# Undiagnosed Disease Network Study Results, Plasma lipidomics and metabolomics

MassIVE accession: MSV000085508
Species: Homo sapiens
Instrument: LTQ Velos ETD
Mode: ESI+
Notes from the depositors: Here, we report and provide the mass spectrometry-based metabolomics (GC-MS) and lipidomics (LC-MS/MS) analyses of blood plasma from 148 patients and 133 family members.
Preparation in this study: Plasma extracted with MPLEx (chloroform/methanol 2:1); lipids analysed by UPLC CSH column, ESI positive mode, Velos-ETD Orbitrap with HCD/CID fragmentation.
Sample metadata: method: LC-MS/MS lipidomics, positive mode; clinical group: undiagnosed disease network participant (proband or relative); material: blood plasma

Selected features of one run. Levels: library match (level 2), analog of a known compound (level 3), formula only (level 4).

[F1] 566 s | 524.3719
184.0735  1000 "C5H15NO4P+"
104.1069  426 "C5H14NO+"
524.3711  232 "C26H55NO7P+ (precursor)"
506.3609  115 "C26H53NO6P+ (H2O lost)"
258.1104  29
341.3057  29
464.8506  15
125.0000  12
360.8387  12
405.8376  11
Interpretation: Level 3: LPC 18:0 | C26H54NO7P | [M+H]+. The spectrum gives chain length, not branching or attachment site.

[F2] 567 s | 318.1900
99.0439  1000 "C5H7O2+"
157.0860  570 "C8H13O3+"
97.0646  444 "C6H9O+"
115.0753  369 "C6H11O2+"
318.1900  192 "C15H28NO6+ (precursor)"
101.0595  165 "C5H9O2+"
113.0596  137 "C6H9O2+"
276.8187  106
141.0912  103 "C8H13O2+"
123.0799  99 "C8H11O+"
95.0857  71 "C7H11+"
169.0859  62 "C9H13O3+"
301.1655  60 "C15H25O6+ (NH3 lost)"
127.0764  58
111.0438  51 "C6H7O2+"
145.0481  49
137.0956  49 "C9H13O+"
125.0593  47 "C7H9O2+"
111.0807  47 "C7H11O+"
109.0652  45 "C7H9O+"
143.0700  43 "C7H11O3+"
203.0912  41 "C9H15O5+"
109.1011  36
179.1062  36
229.0702  34
301.1297  33
300.2066  32
199.1321  31
142.0989  31
130.0183  28
271.1133  28
245.2677  26
171.1020  26
94.8608  24
110.1054  24
93.9997  24
Interpretation: Likely formula C15H24O6 ([M+NH4]+, ion C15H28NO6+). Estimated probability 0.92.

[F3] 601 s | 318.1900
99.0439  1000 "C5H7O2+"
157.0861  569 "C8H13O3+"
97.0646  441 "C6H9O+"
115.0754  392 "C6H11O2+"
318.1891  240 "C15H28NO6+ (precursor)"
101.0595  144 "C5H9O2+"
113.0600  139 "C6H9O2+"
123.0805  87 "C8H11O+"
141.0916  74 "C8H13O2+"
109.0647  72 "C7H9O+"
95.0850  71 "C7H11+"
301.1634  65 "C15H25O6+ (NH3 lost)"
125.0599  63 "C7H9O2+"
109.1004  61 "C8H13+"
165.0911  57 "C10H13O2+"
145.0501  57 "C6H9O4+"
169.0861  55 "C9H13O3+"
111.0443  52 "C6H7O2+"
111.0806  49 "C7H11O+"
127.0751  47 "C7H11O2+"
276.8194  45
108.0647  43
142.0996  39
155.1074  39
137.0970  36
107.0848  35
294.8277  32
121.1010  31
128.9828  24
Interpretation: Likely formula C15H24O6 ([M+NH4]+, ion C15H28NO6+). Estimated probability 0.93.

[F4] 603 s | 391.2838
97.0645  1000 "C6H9O+"
99.0440  973 "C5H7O2+"
149.0236  881 "C8H5O3+"
115.0757  690 "C6H11O2+"
113.0602  602 "C6H9O2+"
123.0807  572 "C8H11O+"
101.0597  490 "C5H9O2+"
150.0258  439
95.0852  353 "C7H11+"
141.0911  347 "C8H13O2+"
374.3077  280
131.0698  271 "C6H11O3+"
374.2374  267
313.2097  238
151.0705  222
376.7772  219
225.7601  216
296.9248  215
202.1780  211
283.8706  206
349.0651  205
156.8146  190
142.9034  182
Interpretation: Composition C24H39O4+; not identified further. Class: Benzene and substituted derivatives. Estimated probability 0.98.

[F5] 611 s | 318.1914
99.0439  1000 "C5H7O2+"
157.0860  457 "C8H13O3+"
97.0646  405 "C6H9O+"
115.0753  352 "C6H11O2+"
101.0596  165 "C5H9O2+"
113.0597  83 "C6H9O2+"
141.0909  75 "C8H13O2+"
123.0803  73 "C8H11O+"
318.1891  71 "C15H28NO6+ (precursor)"
111.0799  56 "C7H11O+"
145.0502  53 "C6H9O4+"
109.0646  53 "C7H9O+"
111.0440  52 "C6H7O2+"
95.0855  43 "C7H11+"
169.0872  43
127.0749  42 "C7H11O2+"
143.0710  38
125.0601  36
203.0914  36
301.1298  35
109.1009  32
257.9955  32
137.0953  31
165.0905  31
301.1672  30
107.0846  29
276.8183  28
121.1008  26
153.0916  25
186.9612  23
134.8334  23
123.8843  23
181.2000  22
283.1135  22
216.7688  20
300.1612  19
Interpretation: Likely formula C15H24O6 ([M+NH4]+, ion C15H28NO6+). Estimated probability 0.93.

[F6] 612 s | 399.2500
199.0732  1000 "C6H16O5P+"
299.1621  303 "C12H28O6P+"
143.0106  130 "C2H8O5P+"
101.0959  95 "C6H13O+"
381.3159  73
399.2534  61 "C18H40O7P+ (precursor)"
353.3205  49
243.0993  48 "C8H20O6P+"
98.9840  47 "H4O4P+"
267.1204  40
125.0000  30 "C2H6O4P+"
123.0416  30
213.0544  25
181.0839  21
195.0999  20
111.0438  20
209.0787  19
310.3098  18
225.0886  18 "C8H18O5P+"
269.1368  17
296.2947  16
311.1487  16
137.0583  16
183.0631  15
115.0869  15
123.1167  15
237.1087  13
255.1194  13
193.0828  13
287.2000  13
109.1011  13
363.3078  12
211.0948  12
95.0852  12
193.1219  11
153.0519  11
Interpretation: C18H39O7P, [M+H]+: Tri(butoxyethyl)phosphate or an isomer (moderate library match). CCCCOCCOP(=O)(OCCOCCCC)OCCOCCCC. (Organic acids and derivatives > Organic phosphoric acids and derivatives)

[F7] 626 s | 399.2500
199.0731  1000 "C6H16O5P+"
299.1619  294 "C12H28O6P+"
143.0104  145 "C2H8O5P+"
101.0959  111 "C6H13O+"
381.3149  64
353.3204  61
98.9840  54 "H4O4P+"
267.1207  49
123.0416  42
243.0993  41 "C8H20O6P+"
124.9998  38 "C2H6O4P+"
181.0842  27
195.0994  25
213.0549  24
296.2949  22
111.0438  19
311.1464  19
225.0886  19 "C8H18O5P+"
183.0630  18
137.0573  18
310.3101  17
207.0992  17
209.0780  16
129.0545  14
193.0837  14
197.0779  13
211.0950  13
95.0852  12
287.2017  12
237.1094  12
113.0596  12
193.1221  12
205.1942  12
109.1013  12
269.1357  11
363.3005  11
Interpretation: [M+H]+ of C18H39O7P. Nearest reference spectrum Tri(butoxyethyl)phosphate, C(CC)COCCOP(=O)(OCCOCCCC)OCCOCCCC; the fit is partial, so an isomer is as likely. Belongs to Organic acids and derivatives / Organic phosphoric acids and derivatives.

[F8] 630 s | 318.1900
99.0439  1000 "C5H7O2+"
157.0860  605 "C8H13O3+"
97.0646  445 "C6H9O+"
115.0753  356 "C6H11O2+"
318.1900  282 "C15H28NO6+ (precursor)"
101.0595  169 "C5H9O2+"
113.0597  135 "C6H9O2+"
141.0911  107 "C8H13O2+"
169.0860  86 "C9H13O3+"
127.0756  60 "C7H11O2+"
109.1013  57 "C8H13+"
125.0599  57 "C7H9O2+"
95.0859  56 "C7H11+"
123.0804  52 "C8H11O+"
109.0652  50 "C7H9O+"
137.0963  50 "C9H13O+"
111.0442  49 "C6H7O2+"
301.1668  48
145.0502  43 "C6H9O4+"
165.0905  43 "C10H13O2+"
167.1062  43 "C10H15O2+"
225.1101  30
152.0463  30
142.0990  28
139.0755  27
113.0395  27
207.1013  27
243.7411  27
287.6830  25
310.9419  25
235.1820  25
223.0920  24
300.3111  23
144.8572  22
Interpretation: Likely formula C15H24O6 ([M+NH4]+, ion C15H28NO6+). Estimated probability 0.93.

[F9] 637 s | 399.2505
199.0732  1000 "C6H16O5P+"
299.1623  211 "C12H28O6P+"
143.0105  194 "C2H8O5P+"
101.0960  134 "C6H13O+"
381.3159  97
98.9841  75 "H4O4P+"
267.1207  68
353.3200  66
123.0417  61
124.9999  47 "C2H6O4P+"
243.0997  37 "C8H20O6P+"
181.0841  36
213.0544  36
296.2947  29
137.0575  27
311.1486  26
209.0786  26
195.0997  24
111.0442  23
310.3109  21
183.0641  21
95.0856  21
109.1015  21
173.0965  20
269.1374  19
211.0948  18
193.1215  17
193.0833  17
237.1098  17
129.0549  17
255.1216  17
123.1170  17
225.0886  16 "C8H18O5P+"
245.1520  16
205.1955  15
101.0599  15
Interpretation: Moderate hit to Tri(butoxyethyl)phosphate, CCCCOCCOP(=O)(OCCOCCCC)OCCOCCCC; C18H39O7P as [M+H]+. The formula is firmer than the structure.

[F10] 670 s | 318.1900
99.0440  1000 "C5H7O2+"
157.0860  538 "C8H13O3+"
97.0646  406 "C6H9O+"
115.0753  345 "C6H11O2+"
318.1906  213 "C15H28NO6+ (precursor)"
101.0595  178 "C5H9O2+"
113.0596  146 "C6H9O2+"
141.0915  79 "C8H13O2+"
123.0807  76 "C8H11O+"
95.0853  67 "C7H11+"
125.0596  62 "C7H9O2+"
169.0863  60 "C9H13O3+"
109.0651  58 "C7H9O+"
145.0498  48 "C6H9O4+"
99.0807  45 "C6H11O+"
143.0700  40 "C7H11O3+"
111.0444  37
203.0904  34
165.0920  33
167.1066  30
283.1476  27
266.1026  27
146.8513  27
142.0986  26
256.7870  25
245.8232  25
315.0867  23
Interpretation: Likely formula C15H24O6 ([M+NH4]+, ion C15H28NO6+). Estimated probability 0.93.

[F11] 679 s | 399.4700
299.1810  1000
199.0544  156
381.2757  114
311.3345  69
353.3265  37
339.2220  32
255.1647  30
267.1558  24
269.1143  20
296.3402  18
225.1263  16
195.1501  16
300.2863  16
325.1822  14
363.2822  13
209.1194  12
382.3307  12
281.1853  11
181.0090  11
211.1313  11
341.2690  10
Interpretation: No confident match or formula.

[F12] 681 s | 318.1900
99.0439  1000 "C5H7O2+"
97.0646  427 "C6H9O+"
157.0859  408 "C8H13O3+"
115.0753  380 "C6H11O2+"
101.0594  151 "C5H9O2+"
113.0600  122 "C6H9O2+"
318.1915  100 "C15H28NO6+ (precursor)"
141.0908  93 "C8H13O2+"
123.0807  68 "C8H11O+"
109.0653  63 "C7H9O+"
125.0602  53 "C7H9O2+"
169.0854  51 "C9H13O3+"
153.0910  50 "C9H13O2+"
137.0964  50 "C9H13O+"
143.0699  49 "C7H11O3+"
95.0852  48 "C7H11+"
111.0441  47 "C6H7O2+"
111.0805  46 "C7H11O+"
301.1646  45 "C15H25O6+ (NH3 lost)"
145.0500  38
127.0745  32
203.0941  29
119.0857  29
165.0898  29
139.0776  28
296.7695  26
209.0894  26
121.1010  25
215.1244  25
316.3423  22
273.3312  22
154.8043  21
Interpretation: Likely formula C15H24O6 ([M+NH4]+, ion C15H28NO6+). Estimated probability 0.93.

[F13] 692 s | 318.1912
99.0439  1000 "C5H7O2+"
97.0646  444 "C6H9O+"
157.0860  379 "C8H13O3+"
115.0753  371 "C6H11O2+"
101.0597  160 "C5H9O2+"
113.0597  114 "C6H9O2+"
123.0806  86 "C8H11O+"
276.8185  76
95.0854  53 "C7H11+"
141.0915  50 "C8H13O2+"
145.0493  50 "C6H9O4+"
109.0649  49 "C7H9O+"
203.0901  46
111.0809  45 "C7H11O+"
125.0597  45 "C7H9O2+"
137.0973  45
111.0436  43 "C6H7O2+"
294.8283  33
165.0914  33
109.1015  31
301.1661  30
300.1932  29
169.0866  28
139.0767  26
99.0799  26
144.8182  23
204.8802  23
240.0255  23
300.2538  23
244.9150  22
153.1670  21
171.8776  20
137.0491  19
Interpretation: Composition C15H28NO6+; not identified further. Estimated probability 0.98.

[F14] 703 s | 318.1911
99.0439  1000 "C5H7O2+"
97.0646  438 "C6H9O+"
157.0860  384 "C8H13O3+"
115.0753  335 "C6H11O2+"
101.0597  152 "C5H9O2+"
113.0595  102 "C6H9O2+"
141.0911  88 "C8H13O2+"
276.8175  83
95.0855  63 "C7H11+"
145.0496  59 "C6H9O4+"
318.1890  58 "C15H28NO6+ (precursor)"
123.0803  58 "C8H11O+"
109.0651  58 "C7H9O+"
294.8292  55
165.0913  53 "C10H13O2+"
169.0855  51 "C9H13O3+"
137.0966  50 "C9H13O+"
125.0599  50 "C7H9O2+"
111.0809  43 "C7H11O+"
203.0923  40
111.0441  38
121.1023  37
199.1333  37
125.0973  34
143.0707  33
229.1439  31
109.1012  31
142.0990  30
127.0752  28
107.0701  25
155.1071  23
255.7108  22
176.1306  22
295.0475  21
145.8696  20
Interpretation: Likely formula C15H24O6 ([M+NH4]+, ion C15H28NO6+). Estimated probability 0.92.

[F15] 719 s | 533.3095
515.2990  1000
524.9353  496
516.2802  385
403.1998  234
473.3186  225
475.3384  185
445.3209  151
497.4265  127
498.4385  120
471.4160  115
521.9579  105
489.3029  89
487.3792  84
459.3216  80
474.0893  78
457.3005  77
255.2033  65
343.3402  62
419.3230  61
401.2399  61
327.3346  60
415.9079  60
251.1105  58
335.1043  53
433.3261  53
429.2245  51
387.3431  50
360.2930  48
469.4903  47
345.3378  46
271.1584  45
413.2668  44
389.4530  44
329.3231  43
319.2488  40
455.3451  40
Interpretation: No confident match or formula.

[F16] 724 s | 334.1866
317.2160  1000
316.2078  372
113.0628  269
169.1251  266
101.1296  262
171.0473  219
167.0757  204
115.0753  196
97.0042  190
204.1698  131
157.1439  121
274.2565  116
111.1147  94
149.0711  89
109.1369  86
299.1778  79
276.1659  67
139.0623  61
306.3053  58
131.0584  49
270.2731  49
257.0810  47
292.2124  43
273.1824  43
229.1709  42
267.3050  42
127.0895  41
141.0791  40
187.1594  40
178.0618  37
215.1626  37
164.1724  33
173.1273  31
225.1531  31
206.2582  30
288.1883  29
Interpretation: No annotation.

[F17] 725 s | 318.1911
99.0439  1000 "C5H7O2+"
157.0859  407 "C8H13O3+"
115.0753  369 "C6H11O2+"
97.0646  366 "C6H9O+"
101.0594  135 "C5H9O2+"
113.0597  114 "C6H9O2+"
123.0803  74 "C8H11O+"
95.0852  73 "C7H11+"
109.0646  55 "C7H9O+"
141.0909  54 "C8H13O2+"
111.0442  53 "C6H7O2+"
169.0858  51 "C9H13O3+"
125.0597  39
145.0492  34
137.0972  33
165.0910  30
230.1349  25
186.8614  25
169.8195  25
125.9716  25
93.8559  25
247.7304  24
147.8541  20
Interpretation: Likely formula C15H24O6 ([M+NH4]+, ion C15H28NO6+). Estimated probability 0.93.

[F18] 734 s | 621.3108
509.1861  1000 "C25H35O7P2+"
621.3113  891 "C33H51O7P2+ (precursor)"
279.1150  468 "C15H20O3P+"
453.1236  463 "C21H27O7P2+"
271.2061  398 "C19H27O+"
223.0523  348 "C11H12O3P+"
335.1778  259 "C19H28O3P+"
215.1434  239 "C15H19O+"
433.1547  235 "C19H31O7P2+"
565.2488  110 "C29H43O7P2+ (C4H8 lost)"
213.1642  80 "C16H21+"
243.1746  73 "C17H23O+"
159.0806  73 "C11H11O+"
193.0416  61
397.0610  59 "C17H19O7P2+"
297.1255  49 "C15H22O4P+"
377.0917  44 "C15H23O7P2+"
241.1955  37
241.0628  36
147.1171  32
197.1331  27
231.0786  25
281.1304  20
244.9975  20
121.1014  20
321.0291  20
205.0419  19
175.0156  17
231.1744  16
295.1096  15
187.1122  12
Interpretation: Likely formula C33H50O7P2 ([M+H]+, ion C33H51O7P2+). Class: Benzene and substituted derivatives. Estimated probability 0.96.
Ranked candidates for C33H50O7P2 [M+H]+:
- CC(C)(C)c1ccc(OP2OCC3(CO2)COP(=O)(Oc2ccc(C(C)(C)C)cc2C(C)(C)C)OC3)c(C(C)(C)C)c1, p=30%
- CC(C)(C)c1ccc(OP2(=O)OCC3(CO2)COP(=O)(c2ccc(C(C)(C)C)cc2C(C)(C)C)OC3)c(C(C)(C)C)c1 (in silico), p=4%
- other, p=66%
